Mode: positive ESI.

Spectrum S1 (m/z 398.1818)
• 398.182 → 8013 [C19H28NO8+ (precursor)]
• 380.168 → 894 [C19H26NO7+]
• 368.134 → 756 [C17H22NO8+]
• 352.138 → 435 [C17H22NO7+]
• 288.111 → 479
• 280.118 → 544 [C14H18NO5+]
• 250.106 → 400 [C13H16NO4+]
• 238.108 → 860 [C12H16NO4+]
• 223.116 → 1106
• 222.113 → 10000 [C12H16NO3+]
• 220.097 → 1210 [C12H14NO3+]
• 206.117 → 833 [C12H16NO2+]
• 205.106 → 894
• 204.102 → 8623 [C12H14NO2+]
• 202.087 → 2112 [C12H12NO2+]
• 187.096 → 658
• 186.091 → 2883 [C12H12NO+]
• 178.086 → 462 [C10H12NO2+]
• 176.107 → 532 [C11H14NO+]
• 175.076 → 717 [C11H11O2+]
• 174.091 → 1249 [C11H12NO+]
• 162.090 → 1947 [C10H12NO+]
• 161.084 → 1321 [C10H11NO+•]
• 160.077 → 1115
• 159.080 → 962 [C11H11O+]
• 150.091 → 1072 [C9H12NO+]
• 147.080 → 1266 [C10H11O+]
• 131.072 → 573
• 122.068 → 786
• 121.065 → 9160 [C8H9O+]
The ion is best explained as C19H28NO8+. RT = 2.6 min

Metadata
Sample origin: Cyanobacteria
MS platform: maXis
Project: Cyanobacteria Plate 32 33 34
